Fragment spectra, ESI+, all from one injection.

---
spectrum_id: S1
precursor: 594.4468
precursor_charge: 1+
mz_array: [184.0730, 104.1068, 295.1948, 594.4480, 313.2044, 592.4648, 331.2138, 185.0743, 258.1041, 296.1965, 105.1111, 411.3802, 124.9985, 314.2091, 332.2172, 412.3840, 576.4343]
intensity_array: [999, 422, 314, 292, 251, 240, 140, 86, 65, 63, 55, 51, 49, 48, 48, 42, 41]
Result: lysophosphatidylcholine; LPC 23:0; C31H64NO7P; [M+H]+. Eluted at 680 s.
Assigned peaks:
  104.1068: C5H14NO+
  124.9985: C2H6O4P+
  411.3802: C26H51O3+
  576.4343: C31H63NO6P+
  594.4480: C31H65NO7P+ (precursor)

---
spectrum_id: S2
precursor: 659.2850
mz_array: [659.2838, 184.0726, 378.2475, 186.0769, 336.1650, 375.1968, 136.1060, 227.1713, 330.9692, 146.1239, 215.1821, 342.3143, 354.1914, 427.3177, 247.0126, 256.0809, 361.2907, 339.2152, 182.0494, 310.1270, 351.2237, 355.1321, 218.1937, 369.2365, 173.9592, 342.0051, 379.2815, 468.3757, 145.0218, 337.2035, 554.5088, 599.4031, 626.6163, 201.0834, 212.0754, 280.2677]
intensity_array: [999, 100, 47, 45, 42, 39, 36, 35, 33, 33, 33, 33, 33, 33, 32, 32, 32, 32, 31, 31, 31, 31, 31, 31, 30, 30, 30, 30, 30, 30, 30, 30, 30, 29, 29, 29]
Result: No confident match or formula. Eluted at 704 s.

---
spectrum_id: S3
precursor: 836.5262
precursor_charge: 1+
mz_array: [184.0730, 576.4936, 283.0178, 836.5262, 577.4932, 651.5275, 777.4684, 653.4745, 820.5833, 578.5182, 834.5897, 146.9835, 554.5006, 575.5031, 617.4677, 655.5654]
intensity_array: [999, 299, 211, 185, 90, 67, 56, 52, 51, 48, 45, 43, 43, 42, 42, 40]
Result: Ion formula C40H80NNaO13P+; adduct and structure open. Likely class: Sphingolipids. Another ion of the same compound would help confirm this. Eluted at 707 s.
Assigned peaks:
  146.9835: C4H4O4P+
  283.0178: C6H13NaO9P+
  617.4677: C38H66O4P+
  651.5275: C36H76O7P+
  836.5262: C40H80NNaO13P+ (precursor)

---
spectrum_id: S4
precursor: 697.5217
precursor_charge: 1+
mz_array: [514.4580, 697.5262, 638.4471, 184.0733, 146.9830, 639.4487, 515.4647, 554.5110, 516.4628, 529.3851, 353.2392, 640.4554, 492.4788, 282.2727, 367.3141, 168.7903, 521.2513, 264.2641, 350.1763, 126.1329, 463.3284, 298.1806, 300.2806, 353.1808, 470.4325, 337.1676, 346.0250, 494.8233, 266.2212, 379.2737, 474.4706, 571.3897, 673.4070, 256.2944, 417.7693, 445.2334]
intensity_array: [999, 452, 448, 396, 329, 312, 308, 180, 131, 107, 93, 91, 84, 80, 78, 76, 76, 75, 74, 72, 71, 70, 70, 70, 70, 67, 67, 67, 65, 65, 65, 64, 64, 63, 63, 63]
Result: Ion C37H75N2NaO6P+, likely [M+Na]+ of C37H75N2O6P; structure open. Eluted at 714 s.
Assigned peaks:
  146.9830: C4H4O4P+
  264.2641: C16H35NNa+
  298.1806: C19H24NO2+
  470.4325: C30H57NNaO+
  638.4471: C34H66NNaO6P+
  639.4487: C33H65N2NaO6P+
  697.5262: C37H75N2NaO6P+ (precursor)

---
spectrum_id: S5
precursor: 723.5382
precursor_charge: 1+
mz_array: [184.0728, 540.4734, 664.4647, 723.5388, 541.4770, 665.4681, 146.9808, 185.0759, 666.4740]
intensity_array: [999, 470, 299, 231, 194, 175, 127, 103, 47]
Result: Ion formula C39H77N2NaO6P+; adduct and structure open. Likely class: Sphingolipids. Eluted at 726 s.
Assigned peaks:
  146.9808: C2H5NaO4P+
  664.4647: C36H68NNaO6P+
  723.5388: C39H77N2NaO6P+ (precursor)

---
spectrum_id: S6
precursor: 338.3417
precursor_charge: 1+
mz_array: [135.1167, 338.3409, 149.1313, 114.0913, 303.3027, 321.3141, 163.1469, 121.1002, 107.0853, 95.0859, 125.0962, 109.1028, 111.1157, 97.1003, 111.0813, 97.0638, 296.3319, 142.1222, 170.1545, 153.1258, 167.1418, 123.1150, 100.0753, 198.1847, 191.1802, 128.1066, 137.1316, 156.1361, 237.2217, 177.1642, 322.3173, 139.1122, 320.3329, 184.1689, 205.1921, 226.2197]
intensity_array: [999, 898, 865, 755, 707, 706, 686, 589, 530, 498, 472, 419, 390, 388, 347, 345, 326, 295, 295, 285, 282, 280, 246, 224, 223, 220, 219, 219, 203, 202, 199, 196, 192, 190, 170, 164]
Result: [M+H]+ of FA 22:1 amide, C22H43NO. Eluted at 739 s.
Assigned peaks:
  95.0859: C7H11+
  97.0638: C6H9O+
  97.1003: C7H13+
  100.0753: C5H10NO+
  107.0853: C8H11+
  111.1157: C8H15+
  114.0913: C6H12NO+
  121.1002: C9H13+
  125.0962: C8H13O+
  128.1066: C7H14NO+
  135.1167: C10H15+
  137.1316: C10H17+
  139.1122: C9H15O+
  142.1222: C8H16NO+
  149.1313: C11H17+
  163.1469: C12H19+
  167.1418: C11H19O+
  170.1545: C10H20NO+
  177.1642: C13H21+
  184.1689: C11H22NO+
  198.1847: C12H24NO+
  237.2217: C16H29O+
  296.3319: C20H42N+
  303.3027: C22H39+
  321.3141: C22H41O+
  338.3409: C22H44NO+ (precursor)

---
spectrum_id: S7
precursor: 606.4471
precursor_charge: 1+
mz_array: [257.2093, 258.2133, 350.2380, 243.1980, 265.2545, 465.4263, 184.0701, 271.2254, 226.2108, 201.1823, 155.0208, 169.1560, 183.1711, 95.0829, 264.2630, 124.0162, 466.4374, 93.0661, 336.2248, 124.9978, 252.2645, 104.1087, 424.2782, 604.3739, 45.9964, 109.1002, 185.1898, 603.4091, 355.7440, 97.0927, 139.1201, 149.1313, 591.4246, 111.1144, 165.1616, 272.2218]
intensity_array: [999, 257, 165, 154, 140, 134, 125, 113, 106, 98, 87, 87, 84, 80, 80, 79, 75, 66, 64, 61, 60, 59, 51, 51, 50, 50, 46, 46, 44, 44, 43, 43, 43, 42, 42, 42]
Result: Ion formula C32H65NO7P+; adduct and structure open. Likely class: Glycerophospholipids. Eluted at 743 s.
Assigned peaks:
  109.1002: C8H13+
  124.0162: C2H7NO3P+
  149.1313: C11H17+
  185.1898: C12H25O+
  243.1980: C17H25N+•
  257.2093: C15H29O3+
  271.2254: C16H31O3+
  272.2218: C15H30NO3+
  465.4263: C30H57O3+

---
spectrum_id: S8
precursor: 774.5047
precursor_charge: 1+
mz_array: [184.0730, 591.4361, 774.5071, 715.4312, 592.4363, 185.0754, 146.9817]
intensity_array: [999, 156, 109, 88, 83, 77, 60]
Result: Ion formula C42H74NNaO8P+; adduct and structure open. Likely class: Glycerophospholipids. Eluted at 746 s.
Assigned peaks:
  146.9817: C2H5NaO4P+
  715.4312: C39H65NaO8P+
  774.5071: C42H74NNaO8P+ (precursor)

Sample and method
Sample origin: Mus musculus
Mass spectrometer: maXis
Preparation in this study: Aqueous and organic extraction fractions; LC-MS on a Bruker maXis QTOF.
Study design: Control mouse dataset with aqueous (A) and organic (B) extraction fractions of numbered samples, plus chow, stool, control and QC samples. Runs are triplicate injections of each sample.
Sample metadata: extract: aqueous
Data set: Mouse dataset
